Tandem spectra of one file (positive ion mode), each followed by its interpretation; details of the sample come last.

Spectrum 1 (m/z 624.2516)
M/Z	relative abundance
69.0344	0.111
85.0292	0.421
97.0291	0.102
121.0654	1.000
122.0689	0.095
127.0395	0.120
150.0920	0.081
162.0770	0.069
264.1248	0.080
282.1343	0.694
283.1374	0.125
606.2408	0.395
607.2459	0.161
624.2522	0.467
The ion is C26H42NO16+. Likely class: Organooxygen compounds. Estimated probability 1.00. It comes off at 83 s.
Annotated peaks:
  69.0344 C4H5O+
  85.0292 C4H5O2+
  97.0291 C5H5O2+
  121.0654 C8H9O+
  127.0395 C6H7O3+
  150.0920 C9H12NO+
  162.0770 C6H12NO4+
  264.1248 C14H18NO4+
  282.1343 C14H20NO5+
  606.2408 C26H40NO15+ (H2O lost)
  624.2522 C26H42NO16+ precursor

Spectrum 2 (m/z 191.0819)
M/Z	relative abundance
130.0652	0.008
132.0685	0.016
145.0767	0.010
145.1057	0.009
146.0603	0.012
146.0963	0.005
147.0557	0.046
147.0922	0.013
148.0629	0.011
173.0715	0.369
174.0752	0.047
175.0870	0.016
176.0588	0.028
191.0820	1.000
Ion C10H11N2O2+, likely [M+H]+ of C10H10N2O2; structure open. Estimated probability 0.93. It comes off at 84 s.
Ranked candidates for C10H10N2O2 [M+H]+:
  2-[(1S)-1-hydroxyethyl]-1H-quinazolin-4-one, CC(O)c1nc(O)c2ccccc2n1 (0.20)
  other (0.80)
Annotated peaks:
  147.0557 C8H7N2O+ (C2H4O lost)
  173.0715 C10H9N2O+ (H2O lost)
  191.0820 C10H11N2O2+ precursor

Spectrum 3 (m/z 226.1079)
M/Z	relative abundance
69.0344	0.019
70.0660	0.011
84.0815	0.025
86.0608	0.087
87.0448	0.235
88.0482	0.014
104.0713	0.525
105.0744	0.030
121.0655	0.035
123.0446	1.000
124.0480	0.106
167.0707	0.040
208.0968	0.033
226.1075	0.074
Ion C11H16NO4+, likely [M+H]+ of C11H15NO4; structure open. Estimated probability 0.89. It comes off at 84 s.
Annotated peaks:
  86.0608 C4H8NO+
  87.0448 C4H7O2+
  104.0713 C4H10NO2+
  123.0446 C7H7O2+
  167.0707 C9H11O3+ (C2H5NO lost)
  226.1075 C11H16NO4+ precursor

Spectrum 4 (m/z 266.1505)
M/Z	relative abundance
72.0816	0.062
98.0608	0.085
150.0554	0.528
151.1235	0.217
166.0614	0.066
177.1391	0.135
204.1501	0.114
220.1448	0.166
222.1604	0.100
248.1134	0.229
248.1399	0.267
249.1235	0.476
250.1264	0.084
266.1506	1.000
The ion is C13H20N3O3+. Estimated probability 0.99. It comes off at 84 s.
Annotated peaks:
  72.0816 C4H10N+
  98.0608 C5H8NO+
  150.0554 C8H8NO2+
  151.1235 C9H15N2+
  166.0614 C7H8N3O2+
  177.1391 C11H17N2+ (C2H3NO3 lost)
  204.1501 C12H18N3+ (CH2O3 lost)
  220.1448 C12H18N3O+ (CH2O2 lost)
  222.1604 C12H20N3O+ (CO2 lost)
  248.1399 C13H18N3O2+ (H2O lost)
  266.1506 C13H20N3O3+ precursor

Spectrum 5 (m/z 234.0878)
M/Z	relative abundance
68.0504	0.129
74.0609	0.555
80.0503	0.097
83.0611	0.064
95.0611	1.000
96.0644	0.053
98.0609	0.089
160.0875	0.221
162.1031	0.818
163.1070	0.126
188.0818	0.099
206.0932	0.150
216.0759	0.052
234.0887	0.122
Ion C11H12N3O3+, likely [M+H]+ of C11H11N3O3; structure open. Estimated probability 0.91. It comes off at 84 s.
Ranked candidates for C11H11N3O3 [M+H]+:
  O=Cc1cccn1C(Cc1cnc[nH]1)C(=O)O (in silico) (0.13)
  other (0.87)
Annotated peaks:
  68.0504 C4H6N+
  74.0609 C3H8NO+
  80.0503 C5H6N+
  83.0611 C4H7N2+
  95.0611 C5H7N2+
  98.0609 C5H8NO+
  160.0875 C9H10N3+ (C2H2O3 lost)
  162.1031 C9H12N3+ (C2O3 lost)
  206.0932 C10H12N3O2+ (CO lost)
  234.0887 C11H12N3O3+ precursor

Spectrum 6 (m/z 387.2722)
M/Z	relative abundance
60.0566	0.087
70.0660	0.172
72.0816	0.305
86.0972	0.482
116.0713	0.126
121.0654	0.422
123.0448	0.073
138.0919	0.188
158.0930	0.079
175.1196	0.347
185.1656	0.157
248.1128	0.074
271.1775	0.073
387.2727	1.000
Ion C17H35N6O4+, likely [M+H]+ of C17H34N6O4; structure open. Likely class: Polypeptides. Estimated probability 0.99. It comes off at 84 s.
Annotated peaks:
  70.0660 C4H8N+
  72.0816 C4H10N+
  86.0972 C5H12N+
  116.0713 C5H10NO2+
  121.0654 C8H9O+
  123.0448 C7H7O2+
  138.0919 C8H12NO+
  158.0930 C6H12N3O2+
  175.1196 C6H15N4O2+
  185.1656 C10H21N2O+
  271.1775 C12H23N4O3+
  387.2727 C17H35N6O4+ precursor

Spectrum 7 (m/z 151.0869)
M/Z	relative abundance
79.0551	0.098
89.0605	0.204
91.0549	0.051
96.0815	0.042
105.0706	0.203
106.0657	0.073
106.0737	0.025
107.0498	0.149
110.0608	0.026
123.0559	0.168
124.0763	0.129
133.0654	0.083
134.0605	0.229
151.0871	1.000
The ion is C8H11N2O+. Estimated probability 0.98. It comes off at 84 s.
Annotated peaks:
  79.0551 C6H7+ (C2H4N2O lost)
  91.0549 C7H7+ (CH4N2O lost)
  96.0815 C6H10N+ (C2HNO lost)
  106.0657 C7H8N+ (CH3NO lost)
  107.0498 C7H7O+ (CH4N2 lost)
  110.0608 C6H8NO+ (C2H3N lost)
  123.0559 C6H7N2O+ (C2H4 lost)
  124.0763 C7H10NO+ (HCN lost)
  134.0605 C8H8NO+ (NH3 lost)
  151.0871 C8H11N2O+ precursor

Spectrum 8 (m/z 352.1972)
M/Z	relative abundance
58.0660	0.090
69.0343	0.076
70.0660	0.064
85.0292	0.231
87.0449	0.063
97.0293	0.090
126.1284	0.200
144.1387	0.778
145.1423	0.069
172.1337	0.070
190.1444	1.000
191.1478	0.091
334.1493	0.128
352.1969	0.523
Ion C15H30NO8+, likely [M+H]+ of C15H29NO8; structure open. Estimated probability 0.96. It comes off at 84 s.
Annotated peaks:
  58.0660 C3H8N+
  69.0343 C4H5O+
  70.0660 C4H8N+
  85.0292 C4H5O2+
  87.0449 C4H7O2+
  97.0293 C5H5O2+
  126.1284 C8H16N+
  144.1387 C8H18NO+
  172.1337 C9H18NO2+
  190.1444 C9H20NO3+
  352.1969 C15H30NO8+ precursor

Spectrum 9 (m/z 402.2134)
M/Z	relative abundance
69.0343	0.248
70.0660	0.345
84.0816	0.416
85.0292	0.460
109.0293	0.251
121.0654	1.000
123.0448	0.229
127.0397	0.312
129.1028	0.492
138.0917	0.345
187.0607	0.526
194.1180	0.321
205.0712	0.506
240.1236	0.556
The ion is C19H32NO8+. Estimated probability 0.94. It comes off at 86 s.
Annotated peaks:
  69.0343 C4H5O+
  85.0292 C4H5O2+
  109.0293 C6H5O2+
  121.0654 C8H9O+
  123.0448 C7H7O2+
  127.0397 C6H7O3+
  187.0607 C8H11O5+
  194.1180 C11H16NO2+
  205.0712 C8H13O6+
  240.1236 C12H18NO4+

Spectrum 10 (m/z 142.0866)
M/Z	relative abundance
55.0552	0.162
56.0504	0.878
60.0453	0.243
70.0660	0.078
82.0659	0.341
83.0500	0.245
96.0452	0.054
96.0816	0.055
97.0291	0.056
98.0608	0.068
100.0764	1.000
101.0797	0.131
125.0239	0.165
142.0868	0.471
The ion is C7H12NO2+. Estimated probability 1.00. It comes off at 87 s.
Annotated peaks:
  55.0552 C4H7+ (C3H5NO2 lost)
  56.0504 C3H6N+ (C4H6O2 lost)
  60.0453 C2H6NO+ (C5H6O lost)
  70.0660 C4H8N+ (C3H4O2 lost)
  82.0659 C5H8N+ (C2H4O2 lost)
  83.0500 C5H7O+ (C2H5NO lost)
  96.0452 C5H6NO+ (C2H6O lost)
  96.0816 C6H10N+ (CH2O2 lost)
  97.0291 C5H5O2+ (C2H7N lost)
  98.0608 C5H8NO+ (C2H4O lost)
  100.0764 C5H10NO+ (C2H2O lost)
  142.0868 C7H12NO2+ precursor

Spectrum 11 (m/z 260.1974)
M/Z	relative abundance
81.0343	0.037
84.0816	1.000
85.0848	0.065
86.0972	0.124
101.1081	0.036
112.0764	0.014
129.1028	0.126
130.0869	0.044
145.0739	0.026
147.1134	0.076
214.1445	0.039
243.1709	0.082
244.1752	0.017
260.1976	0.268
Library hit: H-Lys-Leu-OH; C12H25N3O3; [M+H]+; CC(C)CC(NC(=O)C(N)CCCCN)C(=O)O. Could also be Lysyl-Isoleucine (CCC(C)C(NC(=O)C(N)CCCCN)C(=O)O). Belongs to Organic acids and derivatives / Carboxylic acids and derivatives. It comes off at 87 s.
Annotated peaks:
  84.0816 C5H10N+
  86.0972 C5H12N+
  101.1081 C5H13N2+
  129.1028 C6H13N2O+
  130.0869 C6H12NO2+
  147.1134 C6H15N2O2+
  243.1709 C12H23N2O3+ (NH3 lost)
  260.1976 C12H26N3O3+ precursor

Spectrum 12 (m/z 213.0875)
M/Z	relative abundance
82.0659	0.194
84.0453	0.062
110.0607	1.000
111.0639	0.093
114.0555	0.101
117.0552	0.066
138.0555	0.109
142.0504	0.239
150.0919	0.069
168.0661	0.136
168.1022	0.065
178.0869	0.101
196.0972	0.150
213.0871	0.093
The ion is C9H13N2O4+. Estimated probability 0.99. It comes off at 87 s.
Annotated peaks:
  82.0659 C5H8N+
  84.0453 C4H6NO+
  110.0607 C6H8NO+
  114.0555 C5H8NO2+ (C4H5NO2 lost)
  117.0552 C5H9O3+ (C4H4N2O lost)
  138.0555 C7H8NO2+ (C2H5NO2 lost)
  142.0504 C6H8NO3+ (C3H5NO lost)
  168.0661 C8H10NO3+ (CH3NO lost)
  213.0871 C9H13N2O4+ precursor

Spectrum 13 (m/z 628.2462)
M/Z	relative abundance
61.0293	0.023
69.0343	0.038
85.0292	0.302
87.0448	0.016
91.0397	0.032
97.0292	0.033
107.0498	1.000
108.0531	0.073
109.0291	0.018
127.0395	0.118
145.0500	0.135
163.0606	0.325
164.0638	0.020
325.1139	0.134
The ion is C25H42NO17+. Estimated probability 1.00. It comes off at 88 s.
Annotated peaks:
  85.0292 C4H5O2+
  107.0498 C7H7O+
  127.0395 C6H7O3+
  145.0500 C6H9O4+
  163.0606 C6H11O5+
  325.1139 C12H21O10+

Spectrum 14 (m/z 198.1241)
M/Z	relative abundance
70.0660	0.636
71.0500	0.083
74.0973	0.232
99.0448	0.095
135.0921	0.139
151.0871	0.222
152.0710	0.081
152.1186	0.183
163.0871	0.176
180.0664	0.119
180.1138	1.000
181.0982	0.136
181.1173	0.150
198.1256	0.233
The ion is C9H16N3O2+. Estimated probability 0.99. It comes off at 88 s.
Annotated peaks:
  70.0660 C4H8N+
  71.0500 C4H7O+
  74.0973 C4H12N+
  99.0448 C5H7O2+ (C4H9N3 lost)
  135.0921 C8H11N2+ (CH5NO2 lost)
  151.0871 C8H11N2O+ (CH5NO lost)
  152.0710 C8H10NO2+ (CH6N2 lost)
  152.1186 C8H14N3+ (CH2O2 lost)
  163.0871 C9H11N2O+ (H2O + NH3 lost)
  180.1138 C9H14N3O+ (H2O lost)
  181.0982 C9H13N2O2+ (NH3 lost)
  198.1256 C9H16N3O2+ precursor

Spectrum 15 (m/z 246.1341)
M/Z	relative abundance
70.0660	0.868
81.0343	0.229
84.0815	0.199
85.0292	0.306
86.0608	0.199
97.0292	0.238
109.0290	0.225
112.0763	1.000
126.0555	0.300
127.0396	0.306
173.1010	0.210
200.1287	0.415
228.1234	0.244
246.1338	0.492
The ion is C11H20NO5+. Estimated probability 0.99. It comes off at 88 s.
Annotated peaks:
  70.0660 C4H8N+
  81.0343 C5H5O+
  84.0815 C5H10N+
  85.0292 C4H5O2+
  86.0608 C4H8NO+
  97.0292 C5H5O2+
  109.0290 C6H5O2+
  112.0763 C6H10NO+
  126.0555 C6H8NO2+
  127.0396 C6H7O3+
  200.1287 C10H18NO3+ (CH2O2 lost)
  228.1234 C11H18NO4+ (H2O lost)
  246.1338 C11H20NO5+ precursor

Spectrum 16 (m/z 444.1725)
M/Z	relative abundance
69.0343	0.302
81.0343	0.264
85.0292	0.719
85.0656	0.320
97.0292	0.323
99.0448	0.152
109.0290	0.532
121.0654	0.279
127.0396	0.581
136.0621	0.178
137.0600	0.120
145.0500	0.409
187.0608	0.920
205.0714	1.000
Ion C16H30NO13+, likely [M+NH4]+ of C16H26O13; structure open. Estimated probability 0.98. It comes off at 89 s.
Ranked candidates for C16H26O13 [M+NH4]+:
  CC(=O)OCC1OC(OC2OC(COC(C)=O)C(O)C(O)C2O)C(O)C(O)C1O (0.10)
  CC(=O)OCC1OC(OC2C(COC(C)=O)OC(O)C(O)C2O)C(O)C(O)C1O (0.05)
  6',6''-diacetyl-beta-sophorose, CC(=O)OCC1OC(OC2C(O)OC(COC(C)=O)C(O)C2O)C(O)C(O)C1O (0.04)
  other (0.81)
Annotated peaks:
  69.0343 C4H5O+
  81.0343 C5H5O+
  85.0292 C4H5O2+
  85.0656 C5H9O+
  97.0292 C5H5O2+
  99.0448 C5H7O2+
  109.0290 C6H5O2+
  121.0654 C8H9O+
  127.0396 C6H7O3+
  137.0600 C8H9O2+
  145.0500 C6H9O4+
  187.0608 C8H11O5+
  205.0714 C8H13O6+

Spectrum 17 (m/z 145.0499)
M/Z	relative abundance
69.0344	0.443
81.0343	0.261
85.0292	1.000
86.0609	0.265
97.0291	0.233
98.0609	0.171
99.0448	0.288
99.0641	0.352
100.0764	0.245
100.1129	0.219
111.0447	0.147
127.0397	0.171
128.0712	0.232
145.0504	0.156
The ion is C6H9O4+. Estimated probability 1.00. It comes off at 90 s.
Annotated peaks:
  69.0344 C4H5O+ (C2H4O3 lost)
  81.0343 C5H5O+ (CH2O2 + H2O lost)
  85.0292 C4H5O2+ (C2H4O2 lost)
  97.0291 C5H5O2+ (CH4O2 lost)
  99.0448 C5H7O2+ (CH2O2 lost)
  127.0397 C6H7O3+ (H2O lost)
  145.0504 C6H9O4+ precursor

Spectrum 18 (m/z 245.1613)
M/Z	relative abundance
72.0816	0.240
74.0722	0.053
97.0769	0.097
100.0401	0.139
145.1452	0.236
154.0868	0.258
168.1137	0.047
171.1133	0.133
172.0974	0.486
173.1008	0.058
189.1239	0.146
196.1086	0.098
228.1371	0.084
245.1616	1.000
Ion C10H21N4O3+, likely [M+H]+ of C10H20N4O3; structure open. Estimated probability 0.94. It comes off at 90 s.
Annotated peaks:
  72.0816 C4H10N+
  97.0769 C5H9N2+
  100.0401 C4H6NO2+
  145.1452 C6H17N4+
  154.0868 C8H12NO2+ (C2H9N3O lost)
  168.1137 C8H14N3O+ (C2H7NO2 lost)
  171.1133 C8H15N2O2+ (C2H6N2O lost)
  172.0974 C8H14NO3+ (C2H7N3 lost)
  189.1239 C8H17N2O3+ (C2H4N2 lost)
  196.1086 C9H14N3O2+ (CH7NO lost)
  245.1616 C10H21N4O3+ precursor

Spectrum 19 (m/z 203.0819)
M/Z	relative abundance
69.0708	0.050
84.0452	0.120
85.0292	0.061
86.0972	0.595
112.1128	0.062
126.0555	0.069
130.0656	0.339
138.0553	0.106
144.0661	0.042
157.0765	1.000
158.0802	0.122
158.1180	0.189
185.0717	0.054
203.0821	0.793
The ion is C11H11N2O2+. Estimated probability 1.00. It comes off at 90 s.
Ranked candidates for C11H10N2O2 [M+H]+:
  Imino-tryptophan, N=C(Cc1c[nH]c2ccccc12)C(=O)O (0.07)
  1,2,3,6-tetrahydropyrrolo[3,2-e]indole-2-carboxylic acid, O=C(O)C1Cc2c(ccc3[nH]ccc23)N1 (0.04)
  other (0.89)
Annotated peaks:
  84.0452 C4H6NO+
  85.0292 C4H5O2+
  126.0555 C6H8NO2+ (C5H3N lost)
  130.0656 C9H8N+ (C2H3NO2 lost)
  138.0553 C7H8NO2+ (C4H3N lost)
  157.0765 C10H9N2+ (CH2O2 lost)
  185.0717 C11H9N2O+ (H2O lost)
  203.0821 C11H11N2O2+ precursor

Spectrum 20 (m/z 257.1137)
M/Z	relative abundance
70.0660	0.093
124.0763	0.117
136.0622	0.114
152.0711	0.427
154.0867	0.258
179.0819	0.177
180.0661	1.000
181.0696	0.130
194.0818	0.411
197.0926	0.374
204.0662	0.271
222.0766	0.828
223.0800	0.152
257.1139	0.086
Ion C11H17N2O5+, likely [M+H]+ of C11H16N2O5; structure open. Estimated probability 0.72. It comes off at 90 s.
Annotated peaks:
  70.0660 C4H8N+
  124.0763 C7H10NO+
  152.0711 C8H10NO2+
  154.0867 C8H12NO2+
  179.0819 C9H11N2O2+ (C2H6O3 lost)
  180.0661 C9H10NO3+ (C2H7NO2 lost)
  194.0818 C10H12NO3+ (CH5NO2 lost)
  197.0926 C9H13N2O3+ (C2H4O2 lost)
  204.0662 C11H10NO3+ (2 H2O + NH3 lost)
  222.0766 C11H12NO4+ (H2O + NH3 lost)
  257.1139 C11H17N2O5+ precursor

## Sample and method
Organism or sample type: Cyrtopodium glutiniferum
Acquired on: Q Exactive Plus
Preparation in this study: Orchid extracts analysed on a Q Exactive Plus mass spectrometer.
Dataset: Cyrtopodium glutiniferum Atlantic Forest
